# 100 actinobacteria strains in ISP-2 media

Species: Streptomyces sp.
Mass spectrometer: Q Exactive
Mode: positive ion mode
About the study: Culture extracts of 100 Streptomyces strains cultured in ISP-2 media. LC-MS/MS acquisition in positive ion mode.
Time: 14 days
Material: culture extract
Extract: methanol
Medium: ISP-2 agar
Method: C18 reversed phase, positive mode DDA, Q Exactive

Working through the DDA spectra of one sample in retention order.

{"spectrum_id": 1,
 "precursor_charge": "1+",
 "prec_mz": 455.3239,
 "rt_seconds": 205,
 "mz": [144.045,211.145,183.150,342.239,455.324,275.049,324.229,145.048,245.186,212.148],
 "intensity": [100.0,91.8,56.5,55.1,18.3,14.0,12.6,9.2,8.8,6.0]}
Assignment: C23H43N4O5+; most likely C23H42N4O5 as [M+H]+. No structure assigned.
Assigned peaks: 455.324 C23H43N4O5+ precursor | 342.239 C17H32N3O4+ | 324.229 C17H30N3O3+ | 245.186 C12H25N2O3+ | 211.145 C11H19N2O2+ | 183.150 C10H19N2O+ | 144.045 C9H6NO+

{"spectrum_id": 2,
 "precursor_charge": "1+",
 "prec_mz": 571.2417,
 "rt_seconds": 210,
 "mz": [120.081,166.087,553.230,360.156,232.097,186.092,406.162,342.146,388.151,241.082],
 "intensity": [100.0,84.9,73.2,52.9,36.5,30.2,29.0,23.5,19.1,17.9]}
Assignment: C28H35N4O9+; most likely C28H34N4O9 as [M+H]+. No structure assigned. Class: Carboxylic acids and derivatives.
Assigned peaks: 553.230 C28H33N4O8+ | 406.162 C19H24N3O7+ | 388.151 C19H22N3O6+ | 360.156 C18H22N3O5+ | 342.146 C18H20N3O4+ | 241.082 C10H13N2O5+ | 232.097 C13H14NO3+ | 186.092 C12H12NO+ | 166.087 C9H12NO2+ | 120.081 C8H10N+

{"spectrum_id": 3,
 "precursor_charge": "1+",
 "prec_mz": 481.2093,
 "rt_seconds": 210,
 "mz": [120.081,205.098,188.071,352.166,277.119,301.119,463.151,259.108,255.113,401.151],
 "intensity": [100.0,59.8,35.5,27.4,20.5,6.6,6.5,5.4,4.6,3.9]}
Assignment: C25H29N4O6+; most likely C25H28N4O6 as [M+H]+. No structure assigned.
Assigned peaks: 352.166 C20H22N3O3+ | 301.119 C16H17N2O4+ | 277.119 C14H17N2O4+ | 259.108 C14H15N2O3+ | 255.113 C15H15N2O2+ | 205.098 C11H13N2O2+ | 188.071 C11H10NO2+ | 120.081 C8H10N+
Candidates for C25H28N4O6 [M+H]+, with the chance of each: NC(CCC(=O)NC(Cc1ccccc1)C(=O)NC(Cc1c[nH]c2ccccc12)C(=O)O)C(=O)O (in silico) (0.15) | NC(Cc1ccccc1)C(=O)NC(CCC(=O)O)C(=O)NC(Cc1c[nH]c2ccccc12)C(=O)O (0.04) | none of these (0.81)

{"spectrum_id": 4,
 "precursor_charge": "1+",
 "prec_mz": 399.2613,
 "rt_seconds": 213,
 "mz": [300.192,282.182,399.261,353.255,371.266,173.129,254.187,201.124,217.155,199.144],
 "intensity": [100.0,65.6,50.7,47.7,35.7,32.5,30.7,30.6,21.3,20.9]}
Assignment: C19H35N4O5+; most likely C19H34N4O5 as [M+H]+. No structure assigned.
Assigned peaks: 399.261 C19H35N4O5+ precursor | 371.266 C18H35N4O4+ | 353.255 C18H33N4O3+ | 300.192 C14H26N3O4+ | 282.182 C14H24N3O3+ | 254.187 C13H24N3O2+ | 217.155 C10H21N2O3+ | 201.124 C9H17N2O3+ | 199.144 C10H19N2O2+ | 173.129 C8H17N2O2+

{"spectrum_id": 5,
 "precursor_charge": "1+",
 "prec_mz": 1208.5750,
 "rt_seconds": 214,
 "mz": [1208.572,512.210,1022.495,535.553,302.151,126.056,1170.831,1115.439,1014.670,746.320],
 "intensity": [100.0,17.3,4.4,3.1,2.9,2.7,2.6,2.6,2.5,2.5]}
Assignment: Not annotated.

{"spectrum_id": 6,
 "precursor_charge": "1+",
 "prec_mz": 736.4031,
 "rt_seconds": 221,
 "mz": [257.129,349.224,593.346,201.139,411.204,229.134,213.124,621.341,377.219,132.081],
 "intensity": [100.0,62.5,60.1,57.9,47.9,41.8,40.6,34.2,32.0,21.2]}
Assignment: C38H54N7O8+; most likely C38H53N7O8 as [M+H]+. No structure assigned.
Assigned peaks: 377.219 C19H29N4O4+ | 257.129 C15H17N2O2+ | 229.134 C14H17N2O+ | 213.124 C10H17N2O3+ | 201.139 C13H17N2+ | 132.081 C9H10N+

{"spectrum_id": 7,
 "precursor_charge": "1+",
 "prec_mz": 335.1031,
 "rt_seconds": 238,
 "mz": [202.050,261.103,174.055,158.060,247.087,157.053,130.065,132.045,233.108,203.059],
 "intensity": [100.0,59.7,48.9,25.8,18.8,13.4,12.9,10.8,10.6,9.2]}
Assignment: C19H15N2O4+; most likely C19H14N2O4 as [M+H]+. No structure assigned.
Assigned peaks: 261.103 C17H13N2O+ | 247.087 C16H11N2O+ | 233.108 C16H13N2+ | 202.050 C11H8NO3+ | 174.055 C10H8NO2+ | 158.060 C10H8NO+ | 157.053 C10H7NO+• | 132.045 C8H6NO+ | 130.065 C9H8N+
Candidates for C19H14N2O4 [M+H]+, with the chance of each: 3-[2-(1H-indol-3-yloxy)-2-oxoethyl]indole-3-carboxylic acid, O=C(CC1(C(=O)O)C=Nc2ccccc21)Oc1c[nH]c2ccccc12 (0.10) | bis(1H-indol-3-yl) propanedioate, O=C(CC(=O)Oc1c[nH]c2ccccc12)Oc1c[nH]c2ccccc12 (0.07) | none of these (0.83)

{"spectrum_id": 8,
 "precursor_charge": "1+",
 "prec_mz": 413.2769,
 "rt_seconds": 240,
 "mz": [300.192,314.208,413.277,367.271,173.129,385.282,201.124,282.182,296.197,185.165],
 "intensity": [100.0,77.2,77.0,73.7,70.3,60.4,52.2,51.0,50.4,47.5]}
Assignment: C20H37N4O5+; most likely C20H36N4O5 as [M+H]+. No structure assigned.
Assigned peaks: 413.277 C20H37N4O5+ precursor | 385.282 C19H37N4O4+ | 367.271 C19H35N4O3+ | 314.208 C15H28N3O4+ | 300.192 C14H26N3O4+ | 296.197 C15H26N3O3+ | 282.182 C14H24N3O3+ | 201.124 C9H17N2O3+ | 185.165 C10H21N2O+ | 173.129 C8H17N2O2+

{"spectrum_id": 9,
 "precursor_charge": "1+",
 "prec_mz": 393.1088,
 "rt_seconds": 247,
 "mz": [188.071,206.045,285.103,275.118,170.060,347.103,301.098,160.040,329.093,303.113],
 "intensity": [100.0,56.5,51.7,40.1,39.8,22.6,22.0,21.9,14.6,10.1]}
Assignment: C21H17N2O6+; most likely C21H16N2O6 as [M+H]+. No structure assigned.
Assigned peaks: 347.103 C20H15N2O4+ | 329.093 C20H13N2O3+ | 303.113 C19H15N2O2+ | 301.098 C19H13N2O2+ | 285.103 C19H13N2O+ | 275.118 C18H15N2O+ | 206.045 C10H8NO4+ | 188.071 C11H10NO2+ | 170.060 C11H8NO+ | 160.040 C9H6NO2+

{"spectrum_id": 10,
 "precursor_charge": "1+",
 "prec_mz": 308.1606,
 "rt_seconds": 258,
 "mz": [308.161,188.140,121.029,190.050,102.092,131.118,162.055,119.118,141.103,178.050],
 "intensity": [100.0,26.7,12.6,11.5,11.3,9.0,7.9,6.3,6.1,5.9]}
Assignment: Tentative composition C15H22N3O4+.
Assigned peaks: 308.161 C15H22N3O4+ precursor | 190.050 C10H8NO3+ | 188.140 C8H18N3O2+ | 178.050 C9H8NO3+ | 162.055 C9H8NO2+ | 141.103 C7H13N2O+ | 131.118 C6H15N2O+ | 121.029 C7H5O2+ | 119.118 C5H15N2O+ | 102.092 C5H12NO+

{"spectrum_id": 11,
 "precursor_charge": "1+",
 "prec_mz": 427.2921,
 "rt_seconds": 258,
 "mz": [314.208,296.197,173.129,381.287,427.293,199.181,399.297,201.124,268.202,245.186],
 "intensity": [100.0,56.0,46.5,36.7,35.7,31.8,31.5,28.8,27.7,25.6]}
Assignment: C21H39N4O5+; most likely C21H38N4O5 as [M+H]+. No structure assigned.
Assigned peaks: 427.293 C21H39N4O5+ precursor | 399.297 C20H39N4O4+ | 381.287 C20H37N4O3+ | 314.208 C15H28N3O4+ | 296.197 C15H26N3O3+ | 268.202 C14H26N3O2+ | 245.186 C12H25N2O3+ | 201.124 C9H17N2O3+ | 199.181 C11H23N2O+ | 173.129 C8H17N2O2+

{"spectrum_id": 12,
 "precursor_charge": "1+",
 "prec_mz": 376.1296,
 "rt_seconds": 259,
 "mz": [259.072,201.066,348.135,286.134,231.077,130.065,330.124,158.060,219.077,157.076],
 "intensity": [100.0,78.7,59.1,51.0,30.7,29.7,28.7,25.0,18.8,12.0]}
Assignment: C21H18N3O4+; most likely C21H17N3O4 as [M+H]+. No structure assigned.
Assigned peaks: 348.135 C20H18N3O3+ | 330.124 C20H16N3O2+ | 286.134 C19H16N3+ | 259.072 C13H11N2O4+ | 231.077 C12H11N2O3+ | 219.077 C11H11N2O3+ | 201.066 C11H9N2O2+ | 158.060 C10H8NO+ | 157.076 C10H9N2+ | 130.065 C9H8N+

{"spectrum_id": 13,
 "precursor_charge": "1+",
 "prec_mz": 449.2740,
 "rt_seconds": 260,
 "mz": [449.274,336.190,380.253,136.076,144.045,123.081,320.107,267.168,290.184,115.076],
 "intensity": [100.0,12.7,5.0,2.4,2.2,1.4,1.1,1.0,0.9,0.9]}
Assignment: C21H38N4NaO5+; most likely C21H38N4O5 as [M+Na]+. No structure assigned. Another ion of the same compound would help confirm this.
Assigned peaks: 449.274 C21H38N4NaO5+ precursor | 290.184 C14H25N3NaO2+ | 267.168 C12H24N2NaO3+ | 144.045 C9H6NO+ | 136.076 C8H10NO+ | 123.081 C8H11O+ | 115.076 C6H11O2+

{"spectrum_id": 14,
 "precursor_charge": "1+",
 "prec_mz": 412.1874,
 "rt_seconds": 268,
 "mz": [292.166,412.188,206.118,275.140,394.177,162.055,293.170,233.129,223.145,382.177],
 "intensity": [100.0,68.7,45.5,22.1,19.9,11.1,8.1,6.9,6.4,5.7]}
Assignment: C22H26N3O5+; most likely C22H25N3O5 as [M+H]+. No structure assigned.
Assigned peaks: 412.188 C22H26N3O5+ precursor | 394.177 C22H24N3O4+ | 382.177 C21H24N3O4+ | 292.166 C15H22N3O3+ | 275.140 C15H19N2O3+ | 233.129 C13H17N2O2+ | 223.145 C12H19N2O2+ | 206.118 C12H16NO2+ | 162.055 C9H8NO2+

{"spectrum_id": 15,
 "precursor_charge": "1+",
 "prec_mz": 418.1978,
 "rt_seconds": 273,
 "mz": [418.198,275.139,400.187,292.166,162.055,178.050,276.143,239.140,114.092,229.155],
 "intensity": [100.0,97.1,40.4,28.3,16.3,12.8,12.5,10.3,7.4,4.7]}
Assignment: C21H28N3O6+; most likely C21H27N3O6 as [M+H]+. No structure assigned.
Assigned peaks: 418.198 C21H28N3O6+ precursor | 400.187 C21H26N3O5+ | 292.166 C15H22N3O3+ | 275.139 C15H19N2O3+ | 239.140 C12H19N2O3+ | 229.155 C11H21N2O3+ | 178.050 C9H8NO3+ | 162.055 C9H8NO2+ | 114.092 C6H12NO+

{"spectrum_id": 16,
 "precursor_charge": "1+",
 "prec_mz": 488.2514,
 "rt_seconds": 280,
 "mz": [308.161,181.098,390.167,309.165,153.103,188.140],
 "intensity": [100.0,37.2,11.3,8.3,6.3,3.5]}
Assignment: Not annotated.

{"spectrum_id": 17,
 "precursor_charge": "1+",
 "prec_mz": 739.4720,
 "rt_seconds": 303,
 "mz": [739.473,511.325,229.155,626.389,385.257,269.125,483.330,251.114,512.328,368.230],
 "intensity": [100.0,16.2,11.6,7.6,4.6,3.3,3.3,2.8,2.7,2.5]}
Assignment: No annotation.

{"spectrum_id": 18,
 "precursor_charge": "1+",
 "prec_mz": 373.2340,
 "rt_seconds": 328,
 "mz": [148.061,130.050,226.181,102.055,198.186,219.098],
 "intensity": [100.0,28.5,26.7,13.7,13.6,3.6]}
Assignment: C18H33N2O6+; most likely C18H32N2O6 as [M+H]+. No structure assigned.
Assigned peaks: 226.181 C13H24NO2+ | 198.186 C12H24NO+ | 148.061 C5H10NO4+ | 130.050 C5H8NO3+ | 102.055 C4H8NO2+
Candidates for C18H32N2O6 [M+H]+, with the chance of each: CCCCCCCCCC(=O)NC(C)C(=O)NC(CCC(=O)O)C(=O)O (in silico) (0.11) | none of these (0.89)

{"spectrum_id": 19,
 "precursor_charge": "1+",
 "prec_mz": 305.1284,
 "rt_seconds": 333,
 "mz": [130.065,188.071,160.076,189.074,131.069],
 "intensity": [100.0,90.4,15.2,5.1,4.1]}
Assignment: C19H17N2O2+; most likely C19H16N2O2 as [M+H]+. No structure assigned. Class: Indoles and derivatives.
Assigned peaks: 188.071 C11H10NO2+ | 160.076 C10H10NO+ | 130.065 C9H8N+
Candidates for C19H16N2O2 [M+H]+, with the chance of each: O=C(Cc1c[nH]c2ccccc12)OCc1c[nH]c2ccccc12 (in silico) (0.17) | 2-(Indol-3-ylmethyl)indol-3-ylacetic acid, O=C(O)Cc1c(Cc2c[nH]c3ccccc23)[nH]c2ccccc12 (0.11) | none of these (0.72)

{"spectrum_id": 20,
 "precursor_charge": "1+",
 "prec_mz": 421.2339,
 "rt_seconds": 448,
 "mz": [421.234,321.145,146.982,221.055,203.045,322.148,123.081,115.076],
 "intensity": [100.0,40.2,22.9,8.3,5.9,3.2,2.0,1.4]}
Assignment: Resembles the [M+Na]+ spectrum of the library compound (CCCCOCCOP(=O)(OCCOCCCC)OCCOCCC(C)O, m/z 437.2275); the precursor differs by -O. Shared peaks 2, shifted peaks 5. So [M+Na]+ of C18H39O7P. The scaffold is a hypothesis.
Assigned peaks: 421.234 C18H39NaO7P+ precursor | 321.145 C12H27NaO6P+ | 221.055 C6H15NaO5P+ | 203.045 C6H13NaO4P+ | 146.982 C2H5NaO4P+ | 123.081 C8H11O+
